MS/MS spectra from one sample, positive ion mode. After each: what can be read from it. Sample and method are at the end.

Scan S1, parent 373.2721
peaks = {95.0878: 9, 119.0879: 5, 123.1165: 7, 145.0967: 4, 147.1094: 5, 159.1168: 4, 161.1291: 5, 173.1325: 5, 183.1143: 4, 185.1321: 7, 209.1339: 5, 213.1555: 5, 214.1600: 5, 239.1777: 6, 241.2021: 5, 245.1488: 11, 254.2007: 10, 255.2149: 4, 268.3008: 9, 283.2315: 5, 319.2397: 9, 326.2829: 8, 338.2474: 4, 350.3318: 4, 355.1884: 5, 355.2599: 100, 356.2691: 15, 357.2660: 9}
Composition C24H37O3+; not identified further. Likely class: Steroids and steroid derivatives. Retention time: 7.8 min.
Assigned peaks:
  123.1165: C9H15+
  159.1168: C12H15+
  173.1325: C13H17+
  183.1143: C14H15+
  185.1321: C14H17+
  239.1777: C18H23+
  319.2397: C24H31+ (3 H2O lost)
  355.2599: C24H35O2+ (H2O lost)

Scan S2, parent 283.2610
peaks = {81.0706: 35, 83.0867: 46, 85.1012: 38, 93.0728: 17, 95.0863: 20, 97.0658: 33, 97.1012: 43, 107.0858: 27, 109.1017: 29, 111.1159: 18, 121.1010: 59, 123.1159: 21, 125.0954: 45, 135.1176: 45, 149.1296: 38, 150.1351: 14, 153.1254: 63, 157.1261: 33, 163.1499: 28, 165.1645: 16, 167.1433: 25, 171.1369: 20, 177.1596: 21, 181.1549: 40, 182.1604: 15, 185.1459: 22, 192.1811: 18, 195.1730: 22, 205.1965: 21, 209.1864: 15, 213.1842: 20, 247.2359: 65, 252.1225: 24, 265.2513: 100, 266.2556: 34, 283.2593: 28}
Composition C18H35O2+; not identified further. Likely class: Fatty Acyls. Retention time: 7.5 min.
Assigned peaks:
  81.0706: C6H9+
  83.0867: C6H11+
  85.1012: C6H13+
  95.0863: C7H11+
  97.0658: C6H9O+
  97.1012: C7H13+
  107.0858: C8H11+
  109.1017: C8H13+
  111.1159: C8H15+
  121.1010: C9H13+
  123.1159: C9H15+
  125.0954: C8H13O+
  135.1176: C10H15+
  153.1254: C10H17O+
  165.1645: C12H21+
  167.1433: C11H19O+
  171.1369: C10H19O2+
  195.1730: C13H23O+ (C5H12O lost)
  205.1965: C15H25+ (C3H10O2 lost)
  213.1842: C13H25O2+ (C5H10 lost)
  265.2513: C18H33O+ (H2O lost)
  283.2593: precursor

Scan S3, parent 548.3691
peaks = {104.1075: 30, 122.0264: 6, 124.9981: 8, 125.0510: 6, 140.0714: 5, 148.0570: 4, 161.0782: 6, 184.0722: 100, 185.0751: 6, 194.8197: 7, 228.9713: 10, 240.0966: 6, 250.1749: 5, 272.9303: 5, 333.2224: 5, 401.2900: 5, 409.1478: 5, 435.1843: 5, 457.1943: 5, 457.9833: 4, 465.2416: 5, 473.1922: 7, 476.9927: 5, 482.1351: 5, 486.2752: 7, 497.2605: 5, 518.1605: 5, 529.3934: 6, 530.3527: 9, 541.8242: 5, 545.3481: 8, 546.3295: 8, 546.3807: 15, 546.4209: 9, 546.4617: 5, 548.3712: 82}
Lipid: LPC 20:2 (C28H54NO7P, [M+H]+). Retention time: 6.5 min.
Assigned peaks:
  104.1075: C5H14NO+
  124.9981: C2H6O4P+
  140.0714: C7H10NO2+
  184.0722: C5H15NO4P+
  240.0966: C8H19NO5P+
  530.3527: C28H53NO6P+ (H2O lost)
  548.3712: precursor

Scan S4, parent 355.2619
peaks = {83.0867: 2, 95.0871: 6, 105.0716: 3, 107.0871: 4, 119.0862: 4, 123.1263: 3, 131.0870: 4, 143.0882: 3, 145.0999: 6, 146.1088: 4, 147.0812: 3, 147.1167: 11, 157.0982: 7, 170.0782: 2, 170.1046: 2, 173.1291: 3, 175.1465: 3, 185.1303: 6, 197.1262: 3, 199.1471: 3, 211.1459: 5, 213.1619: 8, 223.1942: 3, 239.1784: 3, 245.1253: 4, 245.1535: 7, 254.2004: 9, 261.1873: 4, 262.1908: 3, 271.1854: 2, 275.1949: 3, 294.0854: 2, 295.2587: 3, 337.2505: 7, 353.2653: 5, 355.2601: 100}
Composition C24H35O2+; not identified further. Likely class: Steroids and steroid derivatives. Retention time: 8.5 min.
Assigned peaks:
  83.0867: C6H11+
  95.0871: C7H11+
  119.0862: C9H11+
  131.0870: C10H11+
  145.0999: C11H13+
  147.0812: C10H11O+
  147.1167: C11H15+
  175.1465: C13H19+
  185.1303: C14H17+
  199.1471: C15H19+
  211.1459: C16H19+
  213.1619: C16H21+
  239.1784: C18H23+
  245.1535: C16H21O2+
  337.2505: C24H33O+ (H2O lost)
  355.2601: precursor

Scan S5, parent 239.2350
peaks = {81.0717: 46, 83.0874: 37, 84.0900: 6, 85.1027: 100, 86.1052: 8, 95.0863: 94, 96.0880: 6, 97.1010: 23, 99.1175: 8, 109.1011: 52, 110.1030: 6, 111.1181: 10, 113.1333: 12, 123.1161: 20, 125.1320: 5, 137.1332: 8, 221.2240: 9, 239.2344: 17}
Composition C16H31O+; not identified further. Retention time: 7.5 min.
Assigned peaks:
  85.1027: C6H13+
  95.0863: C7H11+
  97.1010: C7H13+
  99.1175: C7H15+
  109.1011: C8H13+
  111.1181: C8H15+
  113.1333: C8H17+
  123.1161: C9H15+
  125.1320: C9H17+
  137.1332: C10H17+
  221.2240: C16H29+ (H2O lost)
  239.2344: precursor

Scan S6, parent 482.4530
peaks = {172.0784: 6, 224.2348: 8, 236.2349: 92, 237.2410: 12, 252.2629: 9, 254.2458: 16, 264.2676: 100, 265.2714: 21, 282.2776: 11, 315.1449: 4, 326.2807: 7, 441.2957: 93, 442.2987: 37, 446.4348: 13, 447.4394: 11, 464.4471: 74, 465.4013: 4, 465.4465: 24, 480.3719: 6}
ceramide; Cer 30:1;O2; C30H59NO3; [M+H]+. Retention time: 8.7 min.
Assigned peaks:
  224.2348: C15H30N+
  236.2349: C16H30N+
  254.2458: C16H32NO+
  264.2676: C18H34N+
  282.2776: C18H36NO+
  446.4348: C30H56NO+ (2 H2O lost)
  464.4471: C30H58NO2+ (H2O lost)

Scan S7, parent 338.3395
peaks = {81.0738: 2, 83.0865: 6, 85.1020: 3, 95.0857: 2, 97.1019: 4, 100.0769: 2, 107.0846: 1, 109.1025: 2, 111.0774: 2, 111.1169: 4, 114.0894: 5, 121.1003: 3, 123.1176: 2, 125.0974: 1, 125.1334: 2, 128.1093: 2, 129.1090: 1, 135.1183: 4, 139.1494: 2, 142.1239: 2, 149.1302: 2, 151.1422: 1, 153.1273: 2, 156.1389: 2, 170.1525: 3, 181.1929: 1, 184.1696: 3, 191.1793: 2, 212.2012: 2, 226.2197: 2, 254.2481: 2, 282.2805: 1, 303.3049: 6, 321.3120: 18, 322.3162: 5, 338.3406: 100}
Ion C22H44NO+, likely [M+H]+ of C22H43NO; structure open. Likely class: Fatty Acyls. Retention time: 8.2 min.
Assigned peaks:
  83.0865: C6H11+
  85.1020: C6H13+
  95.0857: C7H11+
  97.1019: C7H13+
  100.0769: C5H10NO+
  107.0846: C8H11+
  109.1025: C8H13+
  111.1169: C8H15+
  114.0894: C6H12NO+
  121.1003: C9H13+
  123.1176: C9H15+
  125.0974: C8H13O+
  125.1334: C9H17+
  139.1494: C10H19+
  142.1239: C8H16NO+
  149.1302: C11H17+
  153.1273: C10H17O+
  156.1389: C9H18NO+
  170.1525: C10H20NO+
  181.1929: C13H25+
  184.1696: C11H22NO+
  212.2012: C13H26NO+
  254.2481: C16H32NO+ (C6H12 lost)
  282.2805: C18H36NO+ (C4H8 lost)
  303.3049: C22H39+ (H2O + NH3 lost)
  321.3120: C22H41O+ (NH3 lost)
  338.3406: precursor

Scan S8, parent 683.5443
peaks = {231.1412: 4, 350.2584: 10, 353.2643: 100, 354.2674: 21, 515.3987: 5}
Composition C38H76NaO8+; not identified further. Retention time: 6.9 min.

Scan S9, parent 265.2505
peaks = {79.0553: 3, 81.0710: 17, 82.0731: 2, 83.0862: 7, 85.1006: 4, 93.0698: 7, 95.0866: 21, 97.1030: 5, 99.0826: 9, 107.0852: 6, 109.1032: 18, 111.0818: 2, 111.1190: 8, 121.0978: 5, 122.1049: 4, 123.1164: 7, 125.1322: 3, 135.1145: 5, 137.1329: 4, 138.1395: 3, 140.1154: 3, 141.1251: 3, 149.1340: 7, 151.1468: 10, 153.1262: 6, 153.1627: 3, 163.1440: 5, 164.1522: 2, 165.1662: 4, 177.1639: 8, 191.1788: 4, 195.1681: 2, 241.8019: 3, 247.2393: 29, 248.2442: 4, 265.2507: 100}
Composition C18H33O+; not identified further. Likely class: Fatty Acyls. Retention time: 7.6 min.
Assigned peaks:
  79.0553: C6H7+
  81.0710: C6H9+
  83.0862: C6H11+
  85.1006: C6H13+
  93.0698: C7H9+
  95.0866: C7H11+
  107.0852: C8H11+
  111.0818: C7H11O+
  123.1164: C9H15+
  125.1322: C9H17+
  135.1145: C10H15+
  137.1329: C10H17+
  141.1251: C9H17O+
  151.1468: C11H19+
  153.1262: C10H17O+
  153.1627: C11H21+
  177.1639: C13H21+ (C5H12O lost)
  191.1788: C14H23+ (C4H10O lost)
  247.2393: C18H31+ (H2O lost)
  265.2507: precursor

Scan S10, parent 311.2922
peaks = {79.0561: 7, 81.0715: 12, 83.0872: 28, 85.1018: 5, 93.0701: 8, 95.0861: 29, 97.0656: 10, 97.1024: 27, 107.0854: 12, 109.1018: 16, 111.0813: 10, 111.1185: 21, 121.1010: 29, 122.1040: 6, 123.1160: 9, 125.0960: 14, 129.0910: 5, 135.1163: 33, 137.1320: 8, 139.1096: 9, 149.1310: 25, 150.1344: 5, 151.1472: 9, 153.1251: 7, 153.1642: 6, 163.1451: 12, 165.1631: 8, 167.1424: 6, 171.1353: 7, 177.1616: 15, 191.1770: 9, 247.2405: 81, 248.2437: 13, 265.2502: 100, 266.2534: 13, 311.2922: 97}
Ion C20H39O2+, likely [M+H]+ of C20H38O2; structure open. Likely class: Fatty Acyls. Retention time: 7.5 min.
Assigned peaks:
  85.1018: C6H13+
  93.0701: C7H9+
  95.0861: C7H11+
  97.0656: C6H9O+
  97.1024: C7H13+
  107.0854: C8H11+
  109.1018: C8H13+
  111.0813: C7H11O+
  121.1010: C9H13+
  123.1160: C9H15+
  125.0960: C8H13O+
  129.0910: C7H13O2+
  135.1163: C10H15+
  137.1320: C10H17+
  139.1096: C9H15O+
  149.1310: C11H17+
  151.1472: C11H19+
  153.1251: C10H17O+
  153.1642: C11H21+
  165.1631: C12H21+
  167.1424: C11H19O+
  171.1353: C10H19O2+
  247.2405: C18H31+ (C2H8O2 lost)
  265.2502: C18H33O+ (C2H6O lost)
  311.2922: precursor

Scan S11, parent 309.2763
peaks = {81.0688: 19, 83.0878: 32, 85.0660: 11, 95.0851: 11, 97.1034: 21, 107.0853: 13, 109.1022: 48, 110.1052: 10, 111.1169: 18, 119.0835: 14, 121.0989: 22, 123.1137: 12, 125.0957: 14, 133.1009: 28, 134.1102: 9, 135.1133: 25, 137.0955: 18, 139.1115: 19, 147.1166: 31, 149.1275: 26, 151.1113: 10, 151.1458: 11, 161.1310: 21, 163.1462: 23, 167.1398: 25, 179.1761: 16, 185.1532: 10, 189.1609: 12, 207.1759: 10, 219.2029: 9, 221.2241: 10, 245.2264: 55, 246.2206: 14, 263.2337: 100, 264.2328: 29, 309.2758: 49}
Lipid FA 18:2 ethyl ester (C20H36O2, [M+H]+); chains and positions are not fixed. Retention time: 7.1 min.
Assigned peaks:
  81.0688: C6H9+
  85.0660: C5H9O+
  95.0851: C7H11+
  107.0853: C8H11+
  109.1022: C8H13+
  111.1169: C8H15+
  119.0835: C9H11+
  121.0989: C9H13+
  125.0957: C8H13O+
  133.1009: C10H13+
  137.0955: C9H13O+
  139.1115: C9H15O+
  147.1166: C11H15+
  151.1113: C10H15O+
  151.1458: C11H19+
  161.1310: C12H17+
  163.1462: C12H19+
  185.1532: C11H21O2+
  207.1759: C14H23O+
  221.2241: C16H29+ (C4H8O2 lost)
  245.2264: C18H29+ (C2H8O2 lost)
  263.2337: C18H31O+ (C2H6O lost)
  309.2758: precursor

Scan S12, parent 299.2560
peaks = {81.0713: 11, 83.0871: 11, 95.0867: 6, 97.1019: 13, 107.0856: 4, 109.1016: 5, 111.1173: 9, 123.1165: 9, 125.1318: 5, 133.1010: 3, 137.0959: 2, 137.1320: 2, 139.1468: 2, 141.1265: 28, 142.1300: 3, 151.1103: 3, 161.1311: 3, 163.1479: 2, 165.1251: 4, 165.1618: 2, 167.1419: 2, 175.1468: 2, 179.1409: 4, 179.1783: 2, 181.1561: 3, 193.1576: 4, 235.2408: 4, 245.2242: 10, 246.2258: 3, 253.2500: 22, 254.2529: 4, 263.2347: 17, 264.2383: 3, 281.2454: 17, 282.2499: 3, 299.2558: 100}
Composition C18H35O3+; not identified further. Likely class: Fatty Acyls. Retention time: 6.5 min.
Assigned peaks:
  81.0713: C6H9+
  83.0871: C6H11+
  95.0867: C7H11+
  97.1019: C7H13+
  107.0856: C8H11+
  109.1016: C8H13+
  111.1173: C8H15+
  123.1165: C9H15+
  125.1318: C9H17+
  133.1010: C10H13+
  137.0959: C9H13O+
  137.1320: C10H17+
  139.1468: C10H19+
  141.1265: C9H17O+
  151.1103: C10H15O+
  161.1311: C12H17+
  163.1479: C12H19+
  165.1618: C12H21+
  167.1419: C11H19O+
  179.1783: C13H23+
  181.1561: C12H21O+
  235.2408: C17H31+ (CH2O2 + H2O lost)
  245.2242: C18H29+ (3 H2O lost)
  253.2500: C17H33O+ (CH2O2 lost)
  263.2347: C18H31O+ (2 H2O lost)
  281.2454: C18H33O2+ (H2O lost)
  299.2558: precursor

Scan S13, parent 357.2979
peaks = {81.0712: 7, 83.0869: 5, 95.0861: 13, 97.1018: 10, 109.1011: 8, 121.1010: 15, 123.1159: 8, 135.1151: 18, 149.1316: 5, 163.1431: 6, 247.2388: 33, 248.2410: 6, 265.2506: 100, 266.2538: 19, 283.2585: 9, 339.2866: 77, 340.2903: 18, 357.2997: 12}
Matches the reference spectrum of MG 18:1: C21H40O4, ion [M+H]+. Retention time: 7.1 min.
Assigned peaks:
  81.0712: C6H9+
  83.0869: C6H11+
  95.0861: C7H11+
  97.1018: C7H13+
  109.1011: C8H13+
  121.1010: C9H13+
  123.1159: C9H15+
  135.1151: C10H15+
  149.1316: C11H17+
  247.2388: C18H31+
  265.2506: C18H33O+ (C3H8O3 lost)
  339.2866: C21H39O3+ (H2O lost)
  357.2997: precursor

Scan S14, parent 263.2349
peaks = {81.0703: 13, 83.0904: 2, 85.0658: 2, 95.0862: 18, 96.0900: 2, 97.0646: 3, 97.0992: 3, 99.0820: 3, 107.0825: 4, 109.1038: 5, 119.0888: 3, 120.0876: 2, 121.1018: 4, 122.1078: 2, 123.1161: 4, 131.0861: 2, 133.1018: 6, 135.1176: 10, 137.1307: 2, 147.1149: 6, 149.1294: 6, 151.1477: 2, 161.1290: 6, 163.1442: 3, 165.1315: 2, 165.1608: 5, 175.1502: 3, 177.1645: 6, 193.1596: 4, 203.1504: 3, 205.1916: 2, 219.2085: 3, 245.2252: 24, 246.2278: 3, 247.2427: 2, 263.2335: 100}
Composition C18H31O+; not identified further. May be an in-source fragment of S11. Retention time: 7.2 min.
Assigned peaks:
  81.0703: C6H9+
  85.0658: C5H9O+
  95.0862: C7H11+
  97.0646: C6H9O+
  97.0992: C7H13+
  99.0820: C6H11O+
  121.1018: C9H13+
  123.1161: C9H15+
  131.0861: C10H11+
  133.1018: C10H13+
  135.1176: C10H15+
  137.1307: C10H17+
  147.1149: C11H15+
  151.1477: C11H19+
  177.1645: C13H21+ (C5H10O lost)
  193.1596: C13H21O+ (C5H10 lost)
  219.2085: C16H27+ (C2H4O lost)
  245.2252: C18H29+ (H2O lost)
  263.2335: precursor

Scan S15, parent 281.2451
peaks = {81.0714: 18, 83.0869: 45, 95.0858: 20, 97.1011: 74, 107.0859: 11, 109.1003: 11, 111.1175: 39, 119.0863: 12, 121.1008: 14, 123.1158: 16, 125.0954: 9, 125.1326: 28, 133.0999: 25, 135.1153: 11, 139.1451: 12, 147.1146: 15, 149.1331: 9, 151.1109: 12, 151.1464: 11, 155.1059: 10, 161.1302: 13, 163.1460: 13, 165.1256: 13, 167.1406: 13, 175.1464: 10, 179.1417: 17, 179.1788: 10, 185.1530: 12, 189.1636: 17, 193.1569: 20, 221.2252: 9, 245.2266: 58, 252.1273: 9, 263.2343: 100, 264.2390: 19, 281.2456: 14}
Ion C18H33O2+, likely [M+H]+ of C18H32O2; structure open. Likely class: Fatty Acyls. Retention time: 7.2 min.
Assigned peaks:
  81.0714: C6H9+
  83.0869: C6H11+
  95.0858: C7H11+
  97.1011: C7H13+
  107.0859: C8H11+
  109.1003: C8H13+
  111.1175: C8H15+
  119.0863: C9H11+
  121.1008: C9H13+
  123.1158: C9H15+
  125.0954: C8H13O+
  125.1326: C9H17+
  133.0999: C10H13+
  135.1153: C10H15+
  147.1146: C11H15+
  149.1331: C11H17+
  151.1109: C10H15O+
  151.1464: C11H19+
  155.1059: C9H15O2+
  163.1460: C12H19+
  165.1256: C11H17O+
  167.1406: C11H19O+
  179.1417: C12H19O+
  179.1788: C13H23+
  185.1530: C11H21O2+ (C7H12 lost)
  193.1569: C13H21O+ (C5H12O lost)
  221.2252: C16H29+ (C2H4O2 lost)
  245.2266: C18H29+ (2 H2O lost)
  263.2343: C18H31O+ (H2O lost)
  281.2456: precursor

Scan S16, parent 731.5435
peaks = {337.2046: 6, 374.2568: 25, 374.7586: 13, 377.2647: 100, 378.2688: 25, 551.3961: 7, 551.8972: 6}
Composition C42H76NaO8+; not identified further. Retention time: 6.7 min.

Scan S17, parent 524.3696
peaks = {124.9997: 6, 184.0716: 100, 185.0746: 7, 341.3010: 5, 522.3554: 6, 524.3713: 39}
Composition C26H55NO7P+; not identified further. Likely class: Glycerophospholipids. Retention time: 6.8 min.
Assigned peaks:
  124.9997: C2H6O4P+
  184.0716: C5H15NO4P+
  341.3010: C21H41O3+
  524.3713: precursor

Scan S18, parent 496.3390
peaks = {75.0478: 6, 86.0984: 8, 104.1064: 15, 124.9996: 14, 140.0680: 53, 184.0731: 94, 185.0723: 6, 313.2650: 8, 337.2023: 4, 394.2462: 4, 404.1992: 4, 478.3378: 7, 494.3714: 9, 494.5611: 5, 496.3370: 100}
Level 3: LPC 16:0 | C24H50NO7P | [M+H]+. Retention time: 6.7 min.
Assigned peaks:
  104.1064: C5H14NO+
  124.9996: C2H6O4P+
  496.3370: precursor

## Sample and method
Organism: Homo sapiens
Acquired on: impact
Run details: material: feces; time: day 12; extract: ethanol-water (9:1); method: C18 reverse phase, ESI positive, Maxis Impact HD; clinical group: healthy
Data set: Malawi Legume Study
Tags: Stool, metabolomics
